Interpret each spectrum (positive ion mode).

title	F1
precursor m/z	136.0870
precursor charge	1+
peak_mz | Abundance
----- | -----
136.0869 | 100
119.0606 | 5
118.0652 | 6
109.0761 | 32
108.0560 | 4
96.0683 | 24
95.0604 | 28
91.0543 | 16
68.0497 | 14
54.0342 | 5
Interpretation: The ion is C7H10N3+. Confidence 1.00. Retention time: 5.5 min.
Peak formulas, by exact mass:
- 54.0342 C3H4N+ loss of C4H6N2
- 68.0497 C4H6N+ loss of C3H4N2
- 95.0604 C5H7N2+ loss of C2H3N
- 108.0560 C5H6N3+ loss of C2H4
- 109.0761 C6H9N2+ loss of HCN
- 119.0606 C7H7N2+ loss of NH3
- 136.0869 precursor

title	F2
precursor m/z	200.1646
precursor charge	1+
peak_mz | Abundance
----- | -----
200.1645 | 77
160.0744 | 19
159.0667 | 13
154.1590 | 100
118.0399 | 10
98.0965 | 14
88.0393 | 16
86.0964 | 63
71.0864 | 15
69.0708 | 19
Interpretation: The ion is C11H22NO2+. Confidence 0.99. Retention time: 5.5 min.
Peak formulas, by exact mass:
- 69.0708 C5H9+
- 71.0864 C5H11+
- 86.0964 C5H12N+
- 88.0393 C3H6NO2+
- 98.0965 C6H12N+
- 154.1590 C10H20N+ loss of CH2O2
- 200.1645 precursor

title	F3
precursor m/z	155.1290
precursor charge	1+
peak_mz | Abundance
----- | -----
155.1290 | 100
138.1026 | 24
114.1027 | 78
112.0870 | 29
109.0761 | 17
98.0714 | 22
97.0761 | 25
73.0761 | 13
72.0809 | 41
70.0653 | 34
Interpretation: The ion is C7H15N4+. Confidence 1.00. Retention time: 5.5 min.
Peak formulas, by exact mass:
- 70.0653 C4H8N+ loss of C3H7N3
- 72.0809 C4H10N+ loss of C3H5N3
- 73.0761 C3H9N2+ loss of C4H6N2
- 97.0761 C5H9N2+ loss of C2H6N2
- 98.0714 C4H8N3+ loss of C3H7N
- 109.0761 C6H9N2+ loss of CH6N2
- 112.0870 C5H10N3+ loss of C2H5N
- 114.1027 C5H12N3+ loss of C2H3N
- 138.1026 C7H12N3+ loss of NH3
- 155.1290 precursor

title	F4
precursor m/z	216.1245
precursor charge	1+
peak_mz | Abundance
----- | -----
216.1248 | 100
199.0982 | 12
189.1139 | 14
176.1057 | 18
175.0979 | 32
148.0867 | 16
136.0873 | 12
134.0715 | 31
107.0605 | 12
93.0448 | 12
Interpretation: The ion is C11H14N5+. Confidence 1.00. Retention time: 5.5 min.
Peak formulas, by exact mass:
- 93.0448 C5H5N2+
- 107.0605 C6H7N2+
- 134.0715 C7H8N3+ loss of C4H6N2
- 136.0873 C7H10N3+ loss of C4H4N2
- 148.0867 C8H10N3+ loss of C3H4N2
- 175.0979 C9H11N4+ loss of C2H3N
- 176.1057 C9H12N4+•
- 189.1139 C10H13N4+ loss of HCN
- 199.0982 C11H11N4+ loss of NH3
- 216.1248 precursor

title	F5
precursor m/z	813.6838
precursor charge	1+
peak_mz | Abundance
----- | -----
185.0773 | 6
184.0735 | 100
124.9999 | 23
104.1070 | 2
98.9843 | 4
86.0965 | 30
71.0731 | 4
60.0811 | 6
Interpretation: Level 3: SM 42:2;O2 | C47H93N2O6P | [M+H]+. Retention time: 5.5 min.
Peak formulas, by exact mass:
- 60.0811 C3H10N+
- 86.0965 C5H12N+
- 98.9843 H4O4P+
- 124.9999 C2H6O4P+
- 184.0735 C5H15NO4P+

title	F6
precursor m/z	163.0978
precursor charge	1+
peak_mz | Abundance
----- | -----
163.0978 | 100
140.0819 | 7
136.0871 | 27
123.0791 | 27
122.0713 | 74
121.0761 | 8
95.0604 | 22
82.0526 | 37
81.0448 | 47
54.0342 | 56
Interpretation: The ion is C8H11N4+. Confidence 1.00. Retention time: 5.5 min.
Peak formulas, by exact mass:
- 54.0342 C3H4N+
- 81.0448 C4H5N2+ loss of C4H6N2
- 95.0604 C5H7N2+ loss of C3H4N2
- 121.0761 C7H9N2+ loss of CH2N2
- 122.0713 C6H8N3+ loss of C2H3N
- 123.0791 C6H9N3+•
- 136.0871 C7H10N3+ loss of HCN
- 163.0978 precursor

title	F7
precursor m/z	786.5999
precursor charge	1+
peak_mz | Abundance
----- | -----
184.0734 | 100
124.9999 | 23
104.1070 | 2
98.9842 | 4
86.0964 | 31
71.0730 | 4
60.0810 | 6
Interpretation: Level 3: PC 36:2 | C44H84NO8P | [M+H]+. Retention time: 5.5 min.
Peak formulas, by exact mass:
- 60.0810 C3H10N+
- 86.0964 C5H12N+
- 98.9842 H4O4P+
- 124.9999 C2H6O4P+
- 184.0734 C5H15NO4P+

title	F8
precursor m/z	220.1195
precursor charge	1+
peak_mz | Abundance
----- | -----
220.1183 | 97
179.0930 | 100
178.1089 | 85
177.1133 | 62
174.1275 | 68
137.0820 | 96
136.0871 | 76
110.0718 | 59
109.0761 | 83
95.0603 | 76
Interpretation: The ion is C10H14N5O+. This ion alone may not settle the call. Confidence 0.96. Retention time: 5.5 min.
Peak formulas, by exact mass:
- 95.0603 C5H7N2+
- 109.0761 C6H9N2+
- 110.0718 C5H8N3+
- 136.0871 C7H10N3+ loss of C3H4N2O
- 137.0820 C6H9N4+ loss of C4H5NO
- 178.1089 C8H12N5+ loss of C2H2O
- 179.0930 C8H11N4O+ loss of C2H3N
- 220.1183 precursor

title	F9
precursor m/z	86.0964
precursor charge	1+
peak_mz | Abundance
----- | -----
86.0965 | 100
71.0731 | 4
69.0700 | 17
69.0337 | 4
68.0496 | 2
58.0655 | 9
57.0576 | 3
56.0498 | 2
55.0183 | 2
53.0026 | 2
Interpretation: The ion is C5H12N+. Confidence 1.00. Retention time: 5.5 min.
Peak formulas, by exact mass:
- 56.0498 C3H6N+ loss of C2H6
- 58.0655 C3H8N+ loss of C2H4
- 69.0700 C5H9+ loss of NH3
- 86.0965 precursor

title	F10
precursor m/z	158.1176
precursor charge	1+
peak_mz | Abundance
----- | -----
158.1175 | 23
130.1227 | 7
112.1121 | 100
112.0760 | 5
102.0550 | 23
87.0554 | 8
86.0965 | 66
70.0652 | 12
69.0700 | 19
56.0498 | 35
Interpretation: C8H16NO2+; most likely C8H15NO2 as [M+H]+. No structure assigned. Likely class: Carboxylic acids and derivatives. Confidence 0.88. Retention time: 5.5 min.
Chance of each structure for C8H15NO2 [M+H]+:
- 2-(ethenylamino)-4-methylpentanoic acid, C=CNC(CC(C)C)C(=O)O 0.13
- 2-methyl-4-(2-methylpropyl)-1,3-oxazolidin-5-one, CC(C)CC1NC(C)OC1=O 0.04
- other 0.83
Peak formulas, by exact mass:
- 56.0498 C3H6N+
- 69.0700 C5H9+ loss of C3H7NO2
- 70.0652 C4H8N+ loss of C4H8O2
- 86.0965 C5H12N+ loss of C3H4O2
- 102.0550 C4H8NO2+ loss of C4H8
- 112.0760 C6H10NO+ loss of C2H6O
- 112.1121 C7H14N+ loss of CH2O2
- 130.1227 C7H16NO+ loss of CO
- 158.1175 precursor

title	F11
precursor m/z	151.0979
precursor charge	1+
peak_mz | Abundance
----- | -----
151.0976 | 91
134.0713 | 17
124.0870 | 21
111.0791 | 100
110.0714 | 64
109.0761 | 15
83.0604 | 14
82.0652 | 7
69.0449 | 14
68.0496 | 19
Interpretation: The ion is C7H11N4+. Confidence 0.99. Retention time: 5.5 min.
Peak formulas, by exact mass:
- 68.0496 C4H6N+ loss of C3H5N3
- 69.0449 C3H5N2+ loss of C4H6N2
- 82.0652 C5H8N+ loss of C2H3N3
- 83.0604 C4H7N2+ loss of C3H4N2
- 109.0761 C6H9N2+ loss of CH2N2
- 110.0714 C5H8N3+ loss of C2H3N
- 124.0870 C6H10N3+ loss of HCN
- 134.0713 C7H8N3+ loss of NH3
- 151.0976 precursor

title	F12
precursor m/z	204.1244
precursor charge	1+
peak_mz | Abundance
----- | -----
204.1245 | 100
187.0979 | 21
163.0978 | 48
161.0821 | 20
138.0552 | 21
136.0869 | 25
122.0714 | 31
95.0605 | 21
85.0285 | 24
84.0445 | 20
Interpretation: Ion formula probably C10H14N5+. Confidence 0.80. Retention time: 5.5 min.
Peak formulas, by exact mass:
- 95.0605 C5H7N2+
- 122.0714 C6H8N3+ loss of C4H6N2
- 136.0869 C7H10N3+ loss of C3H4N2
- 161.0821 C8H9N4+ loss of C2H5N
- 163.0978 C8H11N4+ loss of C2H3N
- 187.0979 C10H11N4+ loss of NH3
- 204.1245 precursor

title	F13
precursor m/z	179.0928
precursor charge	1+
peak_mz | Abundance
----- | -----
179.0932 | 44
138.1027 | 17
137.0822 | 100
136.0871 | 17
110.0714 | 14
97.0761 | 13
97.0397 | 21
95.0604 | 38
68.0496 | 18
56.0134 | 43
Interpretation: The ion is C8H11N4O+. Confidence 0.97. Retention time: 5.5 min.
Peak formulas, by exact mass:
- 56.0134 C2H2NO+
- 68.0496 C4H6N+
- 95.0604 C5H7N2+ loss of C3H4N2O
- 97.0397 C4H5N2O+ loss of C4H6N2
- 97.0761 C5H9N2+ loss of C3H2N2O
- 110.0714 C5H8N3+ loss of C3H3NO
- 136.0871 C7H10N3+ loss of HNCO
- 137.0822 C6H9N4+ loss of C2H2O
- 179.0932 precursor

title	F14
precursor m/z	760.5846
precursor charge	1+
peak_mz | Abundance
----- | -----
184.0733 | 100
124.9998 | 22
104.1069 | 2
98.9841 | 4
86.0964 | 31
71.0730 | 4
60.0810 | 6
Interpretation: Fragments are those of a phosphatidylcholine. Mass fits PC 34:1, C42H82NO8P, as [M+H]+. Retention time: 5.5 min.
Peak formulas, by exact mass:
- 60.0810 C3H10N+
- 86.0964 C5H12N+
- 124.9998 C2H6O4P+
- 184.0733 C5H15NO4P+

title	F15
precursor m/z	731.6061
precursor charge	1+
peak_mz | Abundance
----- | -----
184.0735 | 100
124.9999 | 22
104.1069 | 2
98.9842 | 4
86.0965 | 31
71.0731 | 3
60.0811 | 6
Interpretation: Fragments are those of a sphingomyelin. Mass fits SM 36:1;O2, C41H83N2O6P, as [M+H]+. Retention time: 5.6 min.
Peak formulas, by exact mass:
- 60.0811 C3H10N+
- 86.0965 C5H12N+
- 98.9842 H4O4P+
- 124.9999 C2H6O4P+
- 184.0735 C5H15NO4P+

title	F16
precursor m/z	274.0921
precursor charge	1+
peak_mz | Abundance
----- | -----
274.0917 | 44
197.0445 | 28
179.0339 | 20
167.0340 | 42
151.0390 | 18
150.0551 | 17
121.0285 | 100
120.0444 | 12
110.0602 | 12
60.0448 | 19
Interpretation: C11H16NO7+; most likely C11H19NO9 as [M+H-2H2O]+. No structure assigned. Confidence 0.92. Retention time: 5.6 min.
Chance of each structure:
- N-acetylneuraminate, CC(=O)NC1C(O)CC(O)(C(=O)O)OC1C(O)C(O)CO as [M+H-2H2O]+ 0.30
- 5-N-Acetyl-2-deoxy-2,3-didehydro-neuraminic acid, CC(=O)NC1C(O)C=C(C(=O)O)OC1C(O)C(O)CO as [M+H-H2O]+ 0.21
- N-acetyl-2,7-anhydro-alpha-neuraminic acid, CC(=O)NC1C(O)CC2(C(=O)O)OC(C(O)CO)C1O2 as [M+H-H2O]+ 0.04
- CC(=O)NC1C2CC(O)(OC1C(O)C(O)CO)C(=O)O2 as [M+H-H2O]+ 0.04
- other 0.41
Peak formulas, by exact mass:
- 60.0448 C2H6NO+
- 110.0602 C6H8NO+
- 120.0444 C7H6NO+
- 121.0285 C7H5O2+
- 150.0551 C8H8NO2+
- 151.0390 C8H7O3+
- 167.0340 C8H7O4+
- 179.0339 C9H7O4+ loss of C2H9NO3
- 197.0445 C9H9O5+ loss of C2H7NO2
- 274.0917 precursor

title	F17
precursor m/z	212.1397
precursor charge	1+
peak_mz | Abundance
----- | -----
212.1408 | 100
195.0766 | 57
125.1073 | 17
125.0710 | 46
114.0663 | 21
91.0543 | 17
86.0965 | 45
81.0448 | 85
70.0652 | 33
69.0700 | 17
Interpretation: C10H18N3O2+; most likely C10H17N3O2 as [M+H]+. No structure assigned. Confidence 0.93. Retention time: 5.6 min.
Peak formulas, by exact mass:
- 69.0700 C5H9+
- 70.0652 C4H8N+
- 81.0448 C4H5N2+
- 86.0965 C5H12N+
- 91.0543 C7H7+
- 114.0663 C4H8N3O+ loss of C6H10O
- 125.0710 C6H9N2O+ loss of C4H9NO
- 125.1073 C7H13N2+ loss of C3H5NO2
- 212.1408 precursor

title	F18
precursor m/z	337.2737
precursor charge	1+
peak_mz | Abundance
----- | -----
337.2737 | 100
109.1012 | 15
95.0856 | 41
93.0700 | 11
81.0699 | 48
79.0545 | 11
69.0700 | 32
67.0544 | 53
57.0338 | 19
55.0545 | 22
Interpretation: The ion is C21H37O3+. Confidence 1.00. Retention time: 5.6 min.
Peak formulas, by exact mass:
- 55.0545 C4H7+
- 57.0338 C3H5O+
- 67.0544 C5H7+
- 69.0700 C5H9+
- 79.0545 C6H7+
- 81.0699 C6H9+
- 93.0700 C7H9+
- 95.0856 C7H11+
- 109.1012 C8H13+
- 337.2737 precursor

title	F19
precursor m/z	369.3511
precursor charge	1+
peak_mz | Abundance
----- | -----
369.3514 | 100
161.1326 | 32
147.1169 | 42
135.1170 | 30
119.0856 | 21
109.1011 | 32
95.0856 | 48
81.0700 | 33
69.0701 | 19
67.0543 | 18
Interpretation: The ion is C27H45+. Confidence 1.00. Retention time: 5.6 min.
Peak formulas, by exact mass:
- 67.0543 C5H7+
- 69.0701 C5H9+
- 81.0700 C6H9+
- 95.0856 C7H11+
- 109.1011 C8H13+
- 119.0856 C9H11+
- 135.1170 C10H15+
- 147.1169 C11H15+
- 161.1326 C12H17+
- 369.3514 precursor

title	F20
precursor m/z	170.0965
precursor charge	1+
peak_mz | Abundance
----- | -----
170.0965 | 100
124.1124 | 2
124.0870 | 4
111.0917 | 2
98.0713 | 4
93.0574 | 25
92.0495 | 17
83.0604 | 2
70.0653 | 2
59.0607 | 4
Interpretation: The ion is C12H12N+. Likely class: Benzene and substituted derivatives. Confidence 1.00. Retention time: 5.6 min.
Peak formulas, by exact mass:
- 70.0653 C4H8N+
- 92.0495 C6H6N+ loss of C6H6
- 93.0574 C6H7N+•
- 170.0965 precursor

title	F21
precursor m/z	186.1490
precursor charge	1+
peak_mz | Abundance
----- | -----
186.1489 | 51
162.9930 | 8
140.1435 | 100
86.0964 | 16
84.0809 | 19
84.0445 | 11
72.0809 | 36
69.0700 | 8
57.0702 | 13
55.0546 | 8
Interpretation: C10H20NO2+; most likely C10H19NO2 as [M+H]+. No structure assigned. Confidence 0.81. Retention time: 5.6 min.
Chance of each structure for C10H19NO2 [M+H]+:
- 3-methyl-2-(pent-4-enylamino)butanoic acid, C=CCCCNC(C(=O)O)C(C)C 0.06
- 2-(cyclopentylamino)-3-methylbutanoic acid, CC(C)C(NC1CCCC1)C(=O)O 0.05
- 3-methyl-2-(3-methylbut-2-enylamino)butanoic acid, CC(C)=CCNC(C(=O)O)C(C)C 0.04
- other 0.85
Peak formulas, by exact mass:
- 55.0546 C4H7+
- 57.0702 C4H9+
- 69.0700 C5H9+
- 72.0809 C4H10N+
- 84.0445 C4H6NO+
- 84.0809 C5H10N+
- 86.0964 C5H12N+
- 140.1435 C9H18N+ loss of CH2O2
- 186.1489 precursor

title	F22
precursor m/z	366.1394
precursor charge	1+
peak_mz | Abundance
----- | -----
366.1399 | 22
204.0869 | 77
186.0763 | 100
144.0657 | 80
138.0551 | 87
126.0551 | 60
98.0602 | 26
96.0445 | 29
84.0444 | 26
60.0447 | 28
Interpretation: The ion is C14H24NO10+. Confidence 1.00. Retention time: 5.6 min.
Peak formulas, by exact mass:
- 60.0447 C2H6NO+
- 84.0444 C4H6NO+
- 96.0445 C5H6NO+
- 98.0602 C5H8NO+
- 126.0551 C6H8NO2+
- 138.0551 C7H8NO2+
- 144.0657 C6H10NO3+
- 186.0763 C8H12NO4+
- 204.0869 C8H14NO5+
- 366.1399 precursor

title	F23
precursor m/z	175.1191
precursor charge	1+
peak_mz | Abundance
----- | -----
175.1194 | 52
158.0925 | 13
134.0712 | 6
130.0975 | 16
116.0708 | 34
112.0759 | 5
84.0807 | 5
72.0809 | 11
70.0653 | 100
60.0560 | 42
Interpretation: C6H14N4O2, seen as [M+H]+. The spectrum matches Arginine, C(CCC(N)C(=O)O)NC(=N)N (MSI level 2). Retention time: 5.6 min.
Peak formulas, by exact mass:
- 70.0653 C4H8N+
- 72.0809 C4H10N+
- 116.0708 C5H10NO2+ (piece *CCCC(N)C(=O)O)
- 130.0975 C5H12N3O+ loss of CH3NO
- 158.0925 C6H12N3O2+ loss of NH3
- 175.1194 precursor

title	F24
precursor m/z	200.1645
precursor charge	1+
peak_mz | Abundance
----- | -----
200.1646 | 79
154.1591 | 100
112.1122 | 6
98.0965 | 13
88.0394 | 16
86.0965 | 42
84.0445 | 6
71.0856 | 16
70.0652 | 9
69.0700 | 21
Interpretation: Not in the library, but it fragments like 2-methyl-2-(piperidin-1-yl)propanoic acid (CC(C)(C(=O)O)N1CCCCC1) offset by +28.0313 = +C2H4. Likely C11H21NO2, observed as [M+H]+. The formula is firmer than the structure. Retention time: 5.6 min.
Peak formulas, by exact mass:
- 69.0700 C5H9+
- 70.0652 C4H8N+
- 86.0965 C5H12N+
- 98.0965 C6H12N+
- 112.1122 C7H14N+ loss of C4H8O2
- 154.1591 C10H20N+ loss of CH2O2
- 200.1646 precursor

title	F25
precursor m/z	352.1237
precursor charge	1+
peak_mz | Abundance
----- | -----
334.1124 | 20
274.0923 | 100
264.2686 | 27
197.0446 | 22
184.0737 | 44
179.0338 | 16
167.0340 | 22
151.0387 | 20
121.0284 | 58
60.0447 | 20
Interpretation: Level 3: related to the [M+H]+ ion of Aceneuramic acid, CC(=O)NC(C(O)CC(=O)C(=O)O)C(O)C(O)C(O)CO, with +C2H2O (+42.0106 Da). Ion C13H22NO10+, neutral C13H21NO10. Most simply an acetyl group added, position undetermined. The formula is firmer than the structure. Retention time: 5.7 min.
Peak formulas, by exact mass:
- 60.0447 C2H6NO+
- 121.0284 C7H5O2+
- 151.0387 C8H7O3+
- 167.0340 C8H7O4+
- 179.0338 C9H7O4+
- 274.0923 C11H16NO7+ loss of C2H6O3
- 334.1124 C13H20NO9+ loss of H2O

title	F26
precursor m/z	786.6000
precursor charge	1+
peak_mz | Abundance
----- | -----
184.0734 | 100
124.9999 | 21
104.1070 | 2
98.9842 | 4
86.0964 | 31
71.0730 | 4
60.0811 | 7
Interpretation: Lipid: PC 36:2 (C44H84NO8P, [M+H]+). Retention time: 5.7 min.
Peak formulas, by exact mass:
- 60.0811 C3H10N+
- 86.0964 C5H12N+
- 124.9999 C2H6O4P+
- 184.0734 C5H15NO4P+

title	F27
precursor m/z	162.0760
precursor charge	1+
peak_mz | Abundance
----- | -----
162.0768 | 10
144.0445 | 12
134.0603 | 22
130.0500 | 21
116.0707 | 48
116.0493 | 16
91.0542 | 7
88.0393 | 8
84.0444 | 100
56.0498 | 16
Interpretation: [M+H]+ of C6H11NO4. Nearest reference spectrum Glutamic acid gamma methyl ester, COC(=O)CCC(N)C(=O)O; the fit is partial, so an isomer is as likely. Retention time: 5.7 min.
Peak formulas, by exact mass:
- 56.0498 C3H6N+
- 84.0444 C4H6NO+ loss of C2H6O3
- 116.0707 C5H10NO2+ loss of CH2O2
- 130.0500 C5H8NO3+ loss of CH4O
- 162.0768 precursor

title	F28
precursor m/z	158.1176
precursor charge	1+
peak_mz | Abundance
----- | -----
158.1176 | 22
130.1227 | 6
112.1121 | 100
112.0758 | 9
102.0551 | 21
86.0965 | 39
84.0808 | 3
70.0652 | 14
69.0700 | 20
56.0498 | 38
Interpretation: C8H16NO2+; most likely C8H15NO2 as [M+H]+. No structure assigned. Confidence 0.88. Retention time: 5.7 min.
Chance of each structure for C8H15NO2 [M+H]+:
- 2-(ethenylamino)-4-methylpentanoic acid, C=CNC(CC(C)C)C(=O)O 0.13
- 2-methyl-4-(2-methylpropyl)-1,3-oxazolidin-5-one, CC(C)CC1NC(C)OC1=O 0.04
- other 0.83
Peak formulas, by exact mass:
- 56.0498 C3H6N+
- 69.0700 C5H9+ loss of C3H7NO2
- 70.0652 C4H8N+ loss of C4H8O2
- 86.0965 C5H12N+ loss of C3H4O2
- 102.0551 C4H8NO2+ loss of C4H8
- 112.0758 C6H10NO+ loss of C2H6O
- 112.1121 C7H14N+ loss of CH2O2
- 130.1227 C7H16NO+ loss of CO
- 158.1176 precursor

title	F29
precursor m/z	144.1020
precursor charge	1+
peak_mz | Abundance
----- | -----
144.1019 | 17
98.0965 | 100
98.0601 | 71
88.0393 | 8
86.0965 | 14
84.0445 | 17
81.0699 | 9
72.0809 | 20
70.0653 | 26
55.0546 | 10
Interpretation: The ion is C7H14NO2+. Confidence 1.00. Retention time: 5.7 min.
Peak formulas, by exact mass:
- 55.0546 C4H7+ loss of C3H7NO2
- 70.0653 C4H8N+ loss of C3H6O2
- 72.0809 C4H10N+ loss of C3H4O2
- 81.0699 C6H9+ loss of CH5NO2
- 84.0445 C4H6NO+ loss of C3H8O
- 86.0965 C5H12N+ loss of C2H2O2
- 88.0393 C3H6NO2+ loss of C4H8
- 98.0601 C5H8NO+ loss of C2H6O
- 98.0965 C6H12N+ loss of CH2O2
- 144.1019 precursor

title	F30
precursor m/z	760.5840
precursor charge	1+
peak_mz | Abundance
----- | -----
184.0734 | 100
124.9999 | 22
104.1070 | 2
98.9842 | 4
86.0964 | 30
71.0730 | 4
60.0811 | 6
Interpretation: PC 34:1, C42H82NO8P, [M+H]+; phosphatidylcholine by its class-specific fragments. Retention time: 5.7 min.
Peak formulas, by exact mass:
- 60.0811 C3H10N+
- 86.0964 C5H12N+
- 124.9999 C2H6O4P+
- 184.0734 C5H15NO4P+

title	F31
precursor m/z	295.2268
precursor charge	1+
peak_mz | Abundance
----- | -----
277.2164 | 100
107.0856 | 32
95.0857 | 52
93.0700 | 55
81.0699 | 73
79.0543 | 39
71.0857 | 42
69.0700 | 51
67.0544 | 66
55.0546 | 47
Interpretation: The ion is C18H31O3+. Confidence 1.00. Retention time: 5.8 min.
Peak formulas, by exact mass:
- 55.0546 C4H7+
- 67.0544 C5H7+
- 69.0700 C5H9+
- 71.0857 C5H11+
- 79.0543 C6H7+
- 81.0699 C6H9+
- 93.0700 C7H9+
- 95.0857 C7H11+
- 107.0856 C8H11+
- 277.2164 C18H29O2+ loss of H2O

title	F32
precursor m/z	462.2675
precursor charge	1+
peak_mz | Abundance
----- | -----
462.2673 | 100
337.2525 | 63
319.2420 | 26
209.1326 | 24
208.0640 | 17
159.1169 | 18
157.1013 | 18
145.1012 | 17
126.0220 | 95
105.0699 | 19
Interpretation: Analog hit: Taurocholic acid | CC(CCC(=O)NCCS(=O)(=O)O)C1CCC2C3C(O)CC4CC(O)CCC4(C)C3CC(O)C12C | [M+H-2H2O]+ | delta -18.0106 | -H2O. That gives C26H40NO4S+. Retention time: 5.8 min.
Peak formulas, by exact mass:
- 105.0699 C8H9+
- 126.0220 C2H8NO3S+
- 145.1012 C11H13+
- 157.1013 C12H13+
- 159.1169 C12H15+
- 208.0640 C7H14NO4S+
- 209.1326 C16H17+
- 319.2420 C24H31+
- 337.2525 C24H33O+
- 462.2673 precursor

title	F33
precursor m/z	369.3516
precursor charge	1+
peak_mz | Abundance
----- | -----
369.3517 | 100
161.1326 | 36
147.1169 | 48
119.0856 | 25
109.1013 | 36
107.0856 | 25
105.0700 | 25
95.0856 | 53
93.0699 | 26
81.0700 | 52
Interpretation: The ion is C27H45+. Confidence 1.00. Retention time: 5.8 min.
Peak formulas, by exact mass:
- 81.0700 C6H9+
- 93.0699 C7H9+
- 95.0856 C7H11+
- 105.0700 C8H9+
- 107.0856 C8H11+
- 109.1013 C8H13+
- 119.0856 C9H11+
- 147.1169 C11H15+
- 161.1326 C12H17+
- 369.3517 precursor

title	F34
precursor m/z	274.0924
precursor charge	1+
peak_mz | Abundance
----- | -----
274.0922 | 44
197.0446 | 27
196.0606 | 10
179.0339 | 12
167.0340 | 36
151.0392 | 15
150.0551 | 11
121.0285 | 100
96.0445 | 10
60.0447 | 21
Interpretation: The ion is C11H16NO7+. Likely class: Organooxygen compounds. Confidence 1.00. Retention time: 5.8 min.
Peak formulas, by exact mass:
- 60.0447 C2H6NO+
- 96.0445 C5H6NO+
- 121.0285 C7H5O2+
- 150.0551 C8H8NO2+
- 151.0392 C8H7O3+
- 167.0340 C8H7O4+
- 179.0339 C9H7O4+ loss of C2H9NO3
- 196.0606 C9H10NO4+ loss of C2H6O3
- 197.0446 C9H9O5+ loss of C2H7NO2
- 274.0922 precursor

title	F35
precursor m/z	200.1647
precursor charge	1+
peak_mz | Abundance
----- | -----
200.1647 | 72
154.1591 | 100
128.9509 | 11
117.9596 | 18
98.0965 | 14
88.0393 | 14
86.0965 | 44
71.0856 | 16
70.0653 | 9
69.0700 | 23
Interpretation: The ion is C11H22NO2+. Confidence 0.99. Retention time: 5.8 min.
Peak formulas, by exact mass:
- 69.0700 C5H9+
- 70.0653 C4H8N+
- 71.0856 C5H11+
- 86.0965 C5H12N+
- 88.0393 C3H6NO2+
- 98.0965 C6H12N+
- 154.1591 C10H20N+ loss of CH2O2
- 200.1647 precursor

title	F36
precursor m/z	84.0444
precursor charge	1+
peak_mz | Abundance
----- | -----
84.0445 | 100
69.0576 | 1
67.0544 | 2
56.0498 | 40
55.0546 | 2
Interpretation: The ion is C4H6NO+. Possibly formed in the source. Confidence 0.99. Retention time: 5.8 min.
Peak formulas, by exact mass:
- 56.0498 C3H6N+ loss of CO
- 84.0445 precursor

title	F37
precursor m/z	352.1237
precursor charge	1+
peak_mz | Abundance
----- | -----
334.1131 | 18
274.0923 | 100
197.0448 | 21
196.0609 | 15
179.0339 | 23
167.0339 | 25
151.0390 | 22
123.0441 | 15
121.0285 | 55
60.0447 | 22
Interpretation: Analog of Aceneuramic acid (CC(=O)NC(C(O)CC(=O)C(=O)O)C(O)C(O)C(O)CO); mass difference +42.0106, +C2H2O. Likely C13H21NO10, observed as [M+H]+. Most simply an acetyl group added, position undetermined. The scaffold is a hypothesis. Retention time: 5.8 min.
Peak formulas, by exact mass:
- 60.0447 C2H6NO+
- 121.0285 C7H5O2+
- 123.0441 C7H7O2+
- 151.0390 C8H7O3+
- 167.0339 C8H7O4+
- 179.0339 C9H7O4+
- 274.0923 C11H16NO7+ loss of C2H6O3
- 334.1131 C13H20NO9+ loss of H2O

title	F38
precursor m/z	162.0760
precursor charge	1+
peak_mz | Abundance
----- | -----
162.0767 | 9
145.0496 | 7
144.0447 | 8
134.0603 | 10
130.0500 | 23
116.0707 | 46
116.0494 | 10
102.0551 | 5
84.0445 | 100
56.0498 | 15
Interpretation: Neutral formula C6H11NO4 ([M+H]+); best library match Glutamic acid gamma methyl ester, SMILES COC(=O)CCC(N)C(=O)O. Retention time: 5.8 min.
Peak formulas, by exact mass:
- 56.0498 C3H6N+
- 84.0445 C4H6NO+ loss of C2H6O3
- 102.0551 C4H8NO2+ (piece *CCC(N)C(=O)O)
- 116.0707 C5H10NO2+ loss of CH2O2
- 130.0500 C5H8NO3+ loss of CH4O
- 145.0496 C6H9O4+ loss of NH3
- 162.0767 precursor

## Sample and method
Species: Mus musculus
Mass spectrometer: Q Exactive
Treatment: uninfected control
Material: small intestine tissue
Time: 89 days post infection
Health: healthy
Setting: ileum
Method: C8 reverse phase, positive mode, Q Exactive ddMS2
Distance from anus: 10 cm
Project: Mice GIMap Small-Intestine Positive
